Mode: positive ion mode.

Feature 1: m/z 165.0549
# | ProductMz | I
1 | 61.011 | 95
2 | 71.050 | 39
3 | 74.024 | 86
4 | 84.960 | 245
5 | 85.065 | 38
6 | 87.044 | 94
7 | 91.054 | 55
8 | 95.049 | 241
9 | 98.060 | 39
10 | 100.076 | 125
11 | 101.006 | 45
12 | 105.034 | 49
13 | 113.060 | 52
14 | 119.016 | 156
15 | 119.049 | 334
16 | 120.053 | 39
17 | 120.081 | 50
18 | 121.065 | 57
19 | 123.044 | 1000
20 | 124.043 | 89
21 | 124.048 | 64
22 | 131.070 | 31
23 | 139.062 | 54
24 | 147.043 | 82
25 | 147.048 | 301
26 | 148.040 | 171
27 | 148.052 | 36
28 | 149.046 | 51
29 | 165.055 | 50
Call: The ion is C9H9O3+. Eluted at 0.4 min.
Peak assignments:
  165.055: C9H9O3+ precursor
  147.043: C9H7O2+ (loss of H2O)
  123.044: C7H7O2+ (loss of C2H2O)
  121.065: C8H9O+ (loss of CO2)
  119.049: C8H7O+ (loss of CH2O2)
  105.034: C7H5O+ (loss of C2H4O2)
  95.049: C6H7O+ (loss of C3H2O2)
  91.054: C7H7+ (loss of C2H2O3)

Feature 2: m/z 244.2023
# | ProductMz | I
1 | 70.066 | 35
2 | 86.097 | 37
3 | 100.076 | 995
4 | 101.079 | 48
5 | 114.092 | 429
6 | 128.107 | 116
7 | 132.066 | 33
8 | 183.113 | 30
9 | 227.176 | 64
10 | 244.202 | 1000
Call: Likely formula C12H25N3O2 ([M+H]+, ion C12H26N3O2+). Class: Carboxylic acids and derivatives. Eluted at 0.4 min.
Peak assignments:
  244.202: C12H26N3O2+ precursor
  227.176: C12H23N2O2+ (loss of NH3)
  128.107: C7H14NO+
  114.092: C6H12NO+
  100.076: C5H10NO+
Chance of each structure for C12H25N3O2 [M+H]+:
  11% CCC(=O)NCCCCNCCCNC(C)=O (in silico)
  5% CCC(=O)NCCCNCCCCNC(C)=O (in silico)
  84% other

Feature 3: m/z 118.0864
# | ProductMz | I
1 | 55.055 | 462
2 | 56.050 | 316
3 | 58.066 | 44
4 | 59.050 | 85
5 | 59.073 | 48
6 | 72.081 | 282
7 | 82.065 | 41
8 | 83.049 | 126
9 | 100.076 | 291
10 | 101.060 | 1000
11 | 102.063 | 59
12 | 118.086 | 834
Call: Formula C5H11NO2, ion [M+H]+. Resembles 5-aminopentanoate (C(CCCN)C(=O)O) but not peak for peak; possibly an isomer. The spectrum does not separate it from 3-Amino-2,2-dimethylpropanoic acid (CC(C)(CN)C(=O)O). Compound class: Organic acids and derivatives / Carboxylic acids and derivatives. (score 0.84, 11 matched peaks). Eluted at 0.4 min.
Peak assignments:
  118.086: C5H12NO2+ precursor
  101.060: C5H9O2+ (loss of NH3)
  100.076: C5H10NO+ (loss of H2O)
  83.049: C5H7O+ (loss of H2O + NH3)
  82.065: C5H8N+ (loss of 2 H2O)
  72.081: C4H10N+ (loss of CH2O2)
  59.050: C3H7O+ (loss of C2H5NO)
  58.066: C3H8N+ (loss of C2H4O2)
  56.050: C3H6N+ (loss of C2H6O2)
  55.055: C4H7+ (loss of CH5NO2)

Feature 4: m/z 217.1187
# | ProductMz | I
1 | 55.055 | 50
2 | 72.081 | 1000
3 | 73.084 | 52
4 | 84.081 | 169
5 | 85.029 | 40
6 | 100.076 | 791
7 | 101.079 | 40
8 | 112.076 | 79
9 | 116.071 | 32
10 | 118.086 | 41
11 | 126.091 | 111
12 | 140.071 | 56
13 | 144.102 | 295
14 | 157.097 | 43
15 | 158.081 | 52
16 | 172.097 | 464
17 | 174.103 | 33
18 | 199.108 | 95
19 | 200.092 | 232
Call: Likely formula C9H16N2O4 ([M+H]+, ion C9H17N2O4+). Class: Carboxylic acids and derivatives. Eluted at 0.4 min.
Peak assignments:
  200.092: C9H14NO4+ (loss of NH3)
  199.108: C9H15N2O3+ (loss of H2O)
  172.097: C8H14NO3+ (loss of CH3NO)
  158.081: C7H12NO3+ (loss of C2H5NO)
  157.097: C7H13N2O2+ (loss of C2H4O2)
  144.102: C7H14NO2+ (loss of C2H3NO2)
  140.071: C7H10NO2+ (loss of C2H7NO2)
  126.091: C7H12NO+ (loss of C2H5NO3)
  118.086: C5H12NO2+ (loss of C4H5NO2)
  112.076: C6H10NO+
  100.076: C5H10NO+
  85.029: C4H5O2+
  84.081: C5H10N+
  72.081: C4H10N+
  55.055: C4H7+
Chance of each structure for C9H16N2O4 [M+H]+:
  14% 2-[(2-acetamidoacetyl)amino]-3-methylbutanoic acid, CC(=O)NCC(=O)NC(C(=O)O)C(C)C
  10% CC(NC(=O)C(NC=O)C(C)C)C(=O)O (in silico)
  76% other

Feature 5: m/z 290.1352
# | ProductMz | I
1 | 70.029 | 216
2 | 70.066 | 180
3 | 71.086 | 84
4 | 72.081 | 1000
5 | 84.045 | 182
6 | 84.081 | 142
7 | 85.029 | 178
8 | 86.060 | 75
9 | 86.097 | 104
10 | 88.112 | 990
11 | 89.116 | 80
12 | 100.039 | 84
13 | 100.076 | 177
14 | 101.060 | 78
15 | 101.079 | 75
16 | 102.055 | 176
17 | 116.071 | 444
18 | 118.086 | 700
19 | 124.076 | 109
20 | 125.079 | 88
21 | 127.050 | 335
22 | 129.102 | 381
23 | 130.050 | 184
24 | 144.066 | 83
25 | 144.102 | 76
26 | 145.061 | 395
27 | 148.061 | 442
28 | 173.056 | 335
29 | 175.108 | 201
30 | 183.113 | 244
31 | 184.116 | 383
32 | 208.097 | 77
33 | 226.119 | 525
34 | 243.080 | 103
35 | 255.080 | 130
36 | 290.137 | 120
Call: Tentative composition C11H20N3O6+. Eluted at 0.4 min.
Peak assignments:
  290.137: C11H20N3O6+ precursor
  226.119: C10H16N3O3+ (loss of CH2O2 + H2O)
  183.113: C9H15N2O2+
  175.108: C7H15N2O3+
  173.056: C6H9N2O4+
  148.061: C5H10NO4+
  145.061: C5H9N2O3+
  144.102: C7H14NO2+
  144.066: C6H10NO3+
  130.050: C5H8NO3+
  129.102: C6H13N2O+
  127.050: C5H7N2O2+
  124.076: C7H10NO+
  118.086: C5H12NO2+
  116.071: C5H10NO2+
  102.055: C4H8NO2+
  101.060: C5H9O2+
  100.076: C5H10NO+
  100.039: C4H6NO2+
  88.112: C5H14N+
  86.097: C5H12N+
  86.060: C4H8NO+
  85.029: C4H5O2+
  84.081: C5H10N+
  84.045: C4H6NO+
  72.081: C4H10N+
  71.086: C5H11+
  70.066: C4H8N+
  70.029: C3H4NO+
Chance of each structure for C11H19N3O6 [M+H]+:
  15% Gly-Asp-Val, CC(C)C(NC(=O)C(CC(=O)O)NC(=O)CN)C(=O)O
  13% Asp-Gly-Val, CC(C)C(NC(=O)CNC(=O)C(N)CC(=O)O)C(=O)O
  72% other

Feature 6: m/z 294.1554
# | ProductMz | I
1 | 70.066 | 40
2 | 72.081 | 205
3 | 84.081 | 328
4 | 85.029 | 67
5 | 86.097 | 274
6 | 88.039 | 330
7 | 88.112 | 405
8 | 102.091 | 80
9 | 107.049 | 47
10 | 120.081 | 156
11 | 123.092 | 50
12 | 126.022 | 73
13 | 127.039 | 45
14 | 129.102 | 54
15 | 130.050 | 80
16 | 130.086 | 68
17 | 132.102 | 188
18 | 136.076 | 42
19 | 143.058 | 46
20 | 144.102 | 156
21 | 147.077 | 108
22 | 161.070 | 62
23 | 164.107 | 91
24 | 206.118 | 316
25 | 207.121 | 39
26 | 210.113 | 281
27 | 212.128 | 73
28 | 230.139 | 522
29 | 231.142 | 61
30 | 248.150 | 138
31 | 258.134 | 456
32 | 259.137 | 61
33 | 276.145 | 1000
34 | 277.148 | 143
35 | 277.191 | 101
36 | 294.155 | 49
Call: Likely formula C12H23NO7 ([M+H]+, ion C12H24NO7+). Eluted at 0.4 min.
Peak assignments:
  294.155: C12H24NO7+ precursor
  276.145: C12H22NO6+ (loss of H2O)
  258.134: C12H20NO5+ (loss of 2 H2O)
  248.150: C11H22NO5+ (loss of CH2O2)
  230.139: C11H20NO4+ (loss of CH2O2 + H2O)
  212.128: C11H18NO3+ (loss of CH6O4)
  210.113: C11H16NO3+ (loss of CH8O4)
  164.107: C10H14NO+
  144.102: C7H14NO2+
  136.076: C8H10NO+
  132.102: C6H14NO2+
  130.086: C6H12NO2+
  130.050: C5H8NO3+
  127.039: C6H7O3+
  120.081: C8H10N+
  107.049: C7H7O+
  102.091: C5H12NO+
  88.112: C5H14N+
  88.039: C3H6NO2+
  86.097: C5H12N+
  85.029: C4H5O2+
  84.081: C5H10N+
  72.081: C4H10N+
  70.066: C4H8N+
Chance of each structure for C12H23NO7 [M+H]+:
  7% CC(C)CC(NCC(=O)C(O)C(O)C(O)CO)C(=O)O
  3% CC(C)CC(NC(C=O)C(O)C(O)C(O)CO)C(=O)O
  90% other

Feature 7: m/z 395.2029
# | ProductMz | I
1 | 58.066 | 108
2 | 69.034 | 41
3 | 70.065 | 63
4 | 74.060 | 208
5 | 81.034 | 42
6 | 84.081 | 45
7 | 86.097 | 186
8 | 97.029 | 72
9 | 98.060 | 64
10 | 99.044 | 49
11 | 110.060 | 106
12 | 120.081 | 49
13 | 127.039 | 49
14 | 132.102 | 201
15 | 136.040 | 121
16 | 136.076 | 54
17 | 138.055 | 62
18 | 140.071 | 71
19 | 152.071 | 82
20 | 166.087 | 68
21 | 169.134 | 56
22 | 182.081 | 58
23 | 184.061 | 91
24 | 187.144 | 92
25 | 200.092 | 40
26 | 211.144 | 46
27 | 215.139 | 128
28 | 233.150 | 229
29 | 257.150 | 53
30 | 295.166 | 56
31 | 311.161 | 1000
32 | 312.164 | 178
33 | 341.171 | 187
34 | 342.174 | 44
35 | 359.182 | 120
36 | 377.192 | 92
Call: Likely formula C16H30N2O9 ([M+H]+, ion C16H31N2O9+). Class: Carboxylic acids and derivatives. Eluted at 0.5 min.
Peak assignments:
  377.192: C16H29N2O8+ (loss of H2O)
  359.182: C16H27N2O7+ (loss of 2 H2O)
  341.171: C16H25N2O6+ (loss of 3 H2O)
  311.161: C15H23N2O5+ (loss of CH8O4)
  295.166: C15H23N2O4+
  257.150: C12H21N2O4+
  233.150: C10H21N2O4+
  215.139: C10H19N2O3+
  211.144: C11H19N2O2+
  200.092: C9H14NO4+
  187.144: C9H19N2O2+
  184.061: C8H10NO4+
  182.081: C9H12NO3+
  169.134: C9H17N2O+
  166.087: C9H12NO2+
  152.071: C8H10NO2+
  140.071: C7H10NO2+
  138.055: C7H8NO2+
  136.076: C8H10NO+
  136.040: C7H6NO2+
  132.102: C6H14NO2+
  127.039: C6H7O3+
  120.081: C8H10N+
  110.060: C6H8NO+
  99.044: C5H7O2+
  98.060: C5H8NO+
  97.029: C5H5O2+
  86.097: C5H12N+
  84.081: C5H10N+
  81.034: C5H5O+
  74.060: C3H8NO+
  70.065: C4H8N+
  69.034: C4H5O+
  58.066: C3H8N+

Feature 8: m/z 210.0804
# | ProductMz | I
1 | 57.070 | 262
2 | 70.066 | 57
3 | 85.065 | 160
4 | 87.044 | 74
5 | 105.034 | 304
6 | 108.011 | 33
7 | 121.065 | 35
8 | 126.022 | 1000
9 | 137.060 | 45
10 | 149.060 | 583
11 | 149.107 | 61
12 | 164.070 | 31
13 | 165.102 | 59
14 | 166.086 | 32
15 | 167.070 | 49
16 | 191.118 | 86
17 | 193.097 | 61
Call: Likely formula C7H15NO4S ([M+H]+, ion C7H16NO4S+). Class: Fatty Acyls. Eluted at 0.6 min.
Peak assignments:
  126.022: C2H8NO3S+ (loss of C5H8O)
  105.034: C7H5O+
  87.044: C4H7O2+
  85.065: C5H9O+
  70.066: C4H8N+
  57.070: C4H9+
Chance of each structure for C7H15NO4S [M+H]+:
  6% Tau-C5:0, CCCCC(=O)NCCS(=O)(=O)O (in silico)
  5% CC(C)CC(=O)NCCS(=O)(=O)O (in silico)
  89% other

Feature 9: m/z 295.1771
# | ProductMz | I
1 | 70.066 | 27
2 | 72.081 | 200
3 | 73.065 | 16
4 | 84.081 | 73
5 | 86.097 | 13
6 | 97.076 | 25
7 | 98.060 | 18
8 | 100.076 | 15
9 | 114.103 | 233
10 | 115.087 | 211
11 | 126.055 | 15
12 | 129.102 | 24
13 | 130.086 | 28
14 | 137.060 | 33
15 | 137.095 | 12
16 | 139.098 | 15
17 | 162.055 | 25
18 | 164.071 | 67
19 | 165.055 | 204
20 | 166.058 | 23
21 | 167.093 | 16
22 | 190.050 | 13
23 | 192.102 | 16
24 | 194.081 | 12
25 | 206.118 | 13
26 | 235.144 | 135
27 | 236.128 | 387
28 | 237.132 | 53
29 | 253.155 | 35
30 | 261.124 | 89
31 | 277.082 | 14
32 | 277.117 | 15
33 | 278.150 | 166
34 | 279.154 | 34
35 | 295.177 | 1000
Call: Likely formula C14H22N4O3 ([M+H]+, ion C14H23N4O3+). Eluted at 0.6 min.
Peak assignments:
  295.177: C14H23N4O3+ precursor
  278.150: C14H20N3O3+ (loss of NH3)
  253.155: C13H21N2O3+ (loss of CH2N2)
  236.128: C13H18NO3+ (loss of CH5N3)
  235.144: C13H19N2O2+ (loss of CH4N2O)
  192.102: C11H14NO2+
  167.093: C7H11N4O+
  165.055: C9H9O3+
  164.071: C9H10NO2+
  162.055: C9H8NO2+
  137.060: C8H9O2+
  130.086: C6H12NO2+
  129.102: C6H13N2O+
  115.087: C5H11N2O+
  114.103: C5H12N3+
  98.060: C5H8NO+
  97.076: C5H9N2+
  84.081: C5H10N+
  73.065: C4H9O+
  72.081: C4H10N+
  70.066: C4H8N+
Chance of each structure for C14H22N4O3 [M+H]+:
  17% N=C(N)NCCCCNC(=O)CCc1cc(O)cc(O)c1 (in silico)
  83% other

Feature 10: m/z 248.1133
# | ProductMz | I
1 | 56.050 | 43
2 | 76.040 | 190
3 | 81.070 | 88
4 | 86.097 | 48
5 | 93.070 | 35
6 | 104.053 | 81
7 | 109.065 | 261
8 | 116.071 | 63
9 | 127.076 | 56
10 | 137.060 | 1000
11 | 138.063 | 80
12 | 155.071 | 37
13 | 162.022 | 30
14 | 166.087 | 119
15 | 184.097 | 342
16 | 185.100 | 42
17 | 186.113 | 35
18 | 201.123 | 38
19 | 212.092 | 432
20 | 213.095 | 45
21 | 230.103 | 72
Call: Likely formula C10H17NO6 ([M+H]+, ion C10H18NO6+). Class: Carboxylic acids and derivatives. Eluted at 0.6 min.
Peak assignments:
  230.103: C10H16NO5+ (loss of H2O)
  212.092: C10H14NO4+ (loss of 2 H2O)
  184.097: C9H14NO3+ (loss of CH2O2 + H2O)
  166.087: C9H12NO2+ (loss of CH6O4)
  137.060: C8H9O2+
  127.076: C7H11O2+
  116.071: C5H10NO2+
  109.065: C7H9O+
  86.097: C5H12N+
  81.070: C6H9+
  76.040: C2H6NO2+
  56.050: C3H6N+

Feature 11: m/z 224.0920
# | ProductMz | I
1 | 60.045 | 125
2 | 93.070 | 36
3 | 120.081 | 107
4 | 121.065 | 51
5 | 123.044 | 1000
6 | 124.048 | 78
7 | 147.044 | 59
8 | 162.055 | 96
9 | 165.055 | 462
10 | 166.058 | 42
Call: Likely formula C11H13NO4 ([M+H]+, ion C11H14NO4+). Eluted at 0.7 min.
Peak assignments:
  165.055: C9H9O3+ (loss of C2H5NO)
  162.055: C9H8NO2+ (loss of C2H6O2)
  147.044: C9H7O2+ (loss of C2H7NO2)
  123.044: C7H7O2+
  121.065: C8H9O+
  120.081: C8H10N+
  60.045: C2H6NO+
Chance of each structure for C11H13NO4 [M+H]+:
  12% 3-acetamido-3-(4-hydroxyphenyl)propanoic acid, CC(=O)NC(CC(=O)O)c1ccc(O)cc1 (in silico)
  88% other

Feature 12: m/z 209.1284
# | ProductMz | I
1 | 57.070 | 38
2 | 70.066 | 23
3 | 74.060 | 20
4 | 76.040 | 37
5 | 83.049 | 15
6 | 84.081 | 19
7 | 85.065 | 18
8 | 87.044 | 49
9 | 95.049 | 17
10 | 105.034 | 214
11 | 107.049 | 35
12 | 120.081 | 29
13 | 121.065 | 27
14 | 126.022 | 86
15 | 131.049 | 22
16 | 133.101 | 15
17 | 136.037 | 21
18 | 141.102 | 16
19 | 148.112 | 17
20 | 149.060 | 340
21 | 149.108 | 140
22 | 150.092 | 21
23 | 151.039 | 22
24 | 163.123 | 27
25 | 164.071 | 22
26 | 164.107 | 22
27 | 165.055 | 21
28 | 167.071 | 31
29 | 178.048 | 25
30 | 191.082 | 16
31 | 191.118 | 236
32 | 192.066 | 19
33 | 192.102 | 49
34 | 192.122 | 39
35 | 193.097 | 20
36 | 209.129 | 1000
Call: Tentative composition C11H17N2O2+. Eluted at 0.7 min.
Peak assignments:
  209.129: C11H17N2O2+ precursor
  193.097: C10H13N2O2+ (loss of CH4)
  192.102: C11H14NO2+ (loss of NH3)
  191.118: C11H15N2O+ (loss of H2O)
  164.107: C10H14NO+ (loss of CH3NO)
  164.071: C9H10NO2+ (loss of C2H7N)
  163.123: C10H15N2+ (loss of CH2O2)
  150.092: C9H12NO+ (loss of C2H5NO)
  149.108: C9H13N2+ (loss of C2H4O2)
  149.060: C9H9O2+ (loss of C2H8N2)
  148.112: C10H14N+ (loss of CH3NO2)
  141.102: C7H13N2O+ (loss of C4H4O)
  133.101: C10H13+ (loss of CH4N2O2)
  131.049: C9H7O+ (loss of C2H10N2O)
  121.065: C8H9O+ (loss of C3H8N2O)
  120.081: C8H10N+ (loss of C3H7NO2)
  107.049: C7H7O+
  105.034: C7H5O+
  95.049: C6H7O+
  87.044: C4H7O2+
  85.065: C5H9O+
  84.081: C5H10N+
  83.049: C5H7O+
  76.040: C2H6NO2+
  74.060: C3H8NO+
  70.066: C4H8N+
  57.070: C4H9+

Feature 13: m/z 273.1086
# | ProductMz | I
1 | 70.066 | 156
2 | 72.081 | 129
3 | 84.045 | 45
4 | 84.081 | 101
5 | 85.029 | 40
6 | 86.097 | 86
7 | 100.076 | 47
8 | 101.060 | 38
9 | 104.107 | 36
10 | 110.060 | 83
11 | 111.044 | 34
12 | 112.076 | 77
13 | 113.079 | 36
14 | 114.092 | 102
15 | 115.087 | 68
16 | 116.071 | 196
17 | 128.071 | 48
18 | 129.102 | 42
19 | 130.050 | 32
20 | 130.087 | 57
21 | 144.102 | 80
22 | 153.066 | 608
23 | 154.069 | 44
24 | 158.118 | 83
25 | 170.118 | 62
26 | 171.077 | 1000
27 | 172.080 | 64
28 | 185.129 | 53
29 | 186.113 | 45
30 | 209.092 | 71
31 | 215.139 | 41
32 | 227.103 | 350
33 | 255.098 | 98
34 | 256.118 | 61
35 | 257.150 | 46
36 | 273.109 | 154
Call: Likely formula C11H16N2O6 ([M+H]+, ion C11H17N2O6+). Eluted at 0.7 min.
Peak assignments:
  273.109: C11H17N2O6+ precursor
  255.098: C11H15N2O5+ (loss of H2O)
  227.103: C10H15N2O4+ (loss of CH2O2)
  209.092: C10H13N2O3+ (loss of CH2O2 + H2O)
  186.113: C9H16NO3+ (loss of C2HNO3)
  185.129: C9H17N2O2+ (loss of C2O4)
  171.077: C7H11N2O3+
  170.118: C9H16NO2+
  158.118: C8H16NO2+
  153.066: C7H9N2O2+
  144.102: C7H14NO2+
  130.087: C6H12NO2+
  129.102: C6H13N2O+
  128.071: C6H10NO2+
  116.071: C5H10NO2+
  115.087: C5H11N2O+
  114.092: C6H12NO+
  112.076: C6H10NO+
  110.060: C6H8NO+
  100.076: C5H10NO+
  86.097: C5H12N+
  85.029: C4H5O2+
  84.081: C5H10N+
  84.045: C4H6NO+
  72.081: C4H10N+
  70.066: C4H8N+

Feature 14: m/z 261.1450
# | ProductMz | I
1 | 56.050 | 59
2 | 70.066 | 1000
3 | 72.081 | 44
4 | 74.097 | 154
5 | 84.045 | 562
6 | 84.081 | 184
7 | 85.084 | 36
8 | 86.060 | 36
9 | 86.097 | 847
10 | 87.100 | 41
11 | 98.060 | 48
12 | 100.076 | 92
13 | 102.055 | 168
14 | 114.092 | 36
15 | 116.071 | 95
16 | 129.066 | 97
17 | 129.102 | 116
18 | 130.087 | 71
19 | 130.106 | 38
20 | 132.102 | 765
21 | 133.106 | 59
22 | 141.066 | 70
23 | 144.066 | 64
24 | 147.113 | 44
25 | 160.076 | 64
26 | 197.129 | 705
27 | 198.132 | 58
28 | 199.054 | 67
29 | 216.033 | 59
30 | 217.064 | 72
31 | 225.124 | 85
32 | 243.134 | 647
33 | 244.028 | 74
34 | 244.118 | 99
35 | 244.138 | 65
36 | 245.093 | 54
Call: Likely formula C11H20N2O5 ([M+H]+, ion C11H21N2O5+). Class: Carboxylic acids and derivatives. Eluted at 0.7 min.
Peak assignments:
  244.118: C11H18NO5+ (loss of NH3)
  243.134: C11H19N2O4+ (loss of H2O)
  225.124: C11H17N2O3+ (loss of 2 H2O)
  197.129: C10H17N2O2+ (loss of CH2O2 + H2O)
  160.076: C10H10NO+
  147.113: C6H15N2O2+
  144.066: C6H10NO3+
  141.066: C6H9N2O2+
  132.102: C6H14NO2+
  130.087: C6H12NO2+
  129.102: C6H13N2O+
  129.066: C5H9N2O2+
  116.071: C5H10NO2+
  102.055: C4H8NO2+
  100.076: C5H10NO+
  98.060: C5H8NO+
  86.097: C5H12N+
  84.081: C5H10N+
  84.045: C4H6NO+
  74.097: C4H12N+
  72.081: C4H10N+
  70.066: C4H8N+
  56.050: C3H6N+
Chance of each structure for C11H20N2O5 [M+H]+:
  19% Glu-Leu, CC(C)CC(NC(=O)C(N)CCC(=O)O)C(=O)O
  10% glutamylisoleucine, CCC(C)C(NC(=O)C(N)CCC(=O)O)C(=O)O
  71% other

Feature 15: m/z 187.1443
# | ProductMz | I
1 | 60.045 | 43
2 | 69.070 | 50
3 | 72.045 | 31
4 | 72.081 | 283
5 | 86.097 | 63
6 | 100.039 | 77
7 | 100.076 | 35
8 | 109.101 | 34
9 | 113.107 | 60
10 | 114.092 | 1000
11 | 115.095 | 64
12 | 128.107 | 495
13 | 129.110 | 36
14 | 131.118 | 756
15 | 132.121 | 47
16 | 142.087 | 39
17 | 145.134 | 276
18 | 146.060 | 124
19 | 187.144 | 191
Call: Likely formula C9H18N2O2 ([M+H]+, ion C9H19N2O2+). Class: Carboxylic acids and derivatives. Eluted at 0.7 min.
Peak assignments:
  187.144: C9H19N2O2+ precursor
  145.134: C7H17N2O+ (loss of C2H2O)
  131.118: C6H15N2O+ (loss of C3H4O)
  128.107: C7H14NO+ (loss of C2H5NO)
  114.092: C6H12NO+ (loss of C3H7NO)
  113.107: C6H13N2+ (loss of C3H6O2)
  100.039: C4H6NO2+ (loss of C5H13N)
  86.097: C5H12N+
  72.081: C4H10N+
  69.070: C5H9+
  60.045: C2H6NO+
Chance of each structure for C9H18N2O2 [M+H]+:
  23% N-(4-acetamidobutyl)propanamide, CCC(=O)NCCCCNC(C)=O (in silico)
  77% other

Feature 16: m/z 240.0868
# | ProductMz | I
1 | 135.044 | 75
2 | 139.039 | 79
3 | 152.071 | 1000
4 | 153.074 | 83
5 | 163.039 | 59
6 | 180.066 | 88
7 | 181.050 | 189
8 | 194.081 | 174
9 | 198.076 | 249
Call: [M+H]+, C11H13NO5, c1cc(CC(NC(C)=O)C(=O)O)cc(O)c1O, N-Acetyl-3-hydroxy-L-tyrosine [level 2]. Class: Carboxylic acids and derivatives. Eluted at 0.7 min.
Peak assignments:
  198.076: C9H12NO4+ (loss of C2H2O)
  194.081: C10H12NO3+ (loss of CH2O2)
  181.050: C9H9O4+ (*C(Cc1ccc(O)c(O)c1)C(=O)O)
  180.066: C9H10NO3+ (loss of C2H4O2)
  163.039: C9H7O3+ (loss of C2H7NO2)
  152.071: C8H10NO2+ (loss of C3H4O3)
  139.039: C7H7O3+
  135.044: C8H7O2+

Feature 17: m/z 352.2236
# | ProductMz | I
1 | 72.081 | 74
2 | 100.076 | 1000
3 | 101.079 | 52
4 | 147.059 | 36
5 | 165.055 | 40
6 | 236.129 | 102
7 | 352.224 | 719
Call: Likely formula C18H29N3O4 ([M+H]+, ion C18H30N3O4+). Class: Phenols. Eluted at 0.7 min.
Peak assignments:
  352.224: C18H30N3O4+ precursor
  236.129: C13H18NO3+
  100.076: C5H10NO+
  72.081: C4H10N+
Chance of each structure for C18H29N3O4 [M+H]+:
  19% CC(=O)NCCCNCCCCNC(=O)CCc1ccc(O)c(O)c1 (in silico)
  81% other

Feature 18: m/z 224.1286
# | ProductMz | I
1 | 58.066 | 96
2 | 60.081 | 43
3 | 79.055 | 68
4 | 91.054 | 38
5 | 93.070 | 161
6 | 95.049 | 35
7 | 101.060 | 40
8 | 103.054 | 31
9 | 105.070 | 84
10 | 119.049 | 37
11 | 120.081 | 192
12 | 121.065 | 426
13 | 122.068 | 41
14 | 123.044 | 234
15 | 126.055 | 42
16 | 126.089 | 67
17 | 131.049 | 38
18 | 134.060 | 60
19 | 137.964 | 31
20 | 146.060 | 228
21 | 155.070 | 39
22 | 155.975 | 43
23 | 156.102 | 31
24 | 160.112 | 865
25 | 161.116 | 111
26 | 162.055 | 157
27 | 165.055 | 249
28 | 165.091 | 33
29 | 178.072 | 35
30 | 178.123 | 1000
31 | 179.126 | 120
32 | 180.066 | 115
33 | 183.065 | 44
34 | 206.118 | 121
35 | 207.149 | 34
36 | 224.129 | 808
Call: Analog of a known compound (CC(O)CNC(Cc1ccc(O)cc1)C(=O)O); mass difference -15.9949, -O. Formula C12H17NO3, [M+H]+. The scaffold is a hypothesis. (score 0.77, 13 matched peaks). Eluted at 0.8 min.
Peak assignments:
  224.129: C12H18NO3+ precursor
  206.118: C12H16NO2+ (loss of H2O)
  178.123: C11H16NO+ (loss of CH2O2)
  165.055: C9H9O3+ (loss of C3H9N)
  160.112: C11H14N+ (loss of CH2O2 + H2O)
  134.060: C8H8NO+ (loss of C4H10O2)
  131.049: C9H7O+ (loss of C3H11NO2)
  123.044: C7H7O2+
  121.065: C8H9O+
  120.081: C8H10N+
  119.049: C8H7O+
  105.070: C8H9+
  103.054: C8H7+
  95.049: C6H7O+
  91.054: C7H7+
  79.055: C6H7+
  60.081: C3H10N+
  58.066: C3H8N+

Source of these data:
Species: Mus musculus
Instrument: Q Exactive
Material: feces
Method: C18 positive mode DDA Q Exactive
Title: Maternal Infant Mouse Antibiotics
Repository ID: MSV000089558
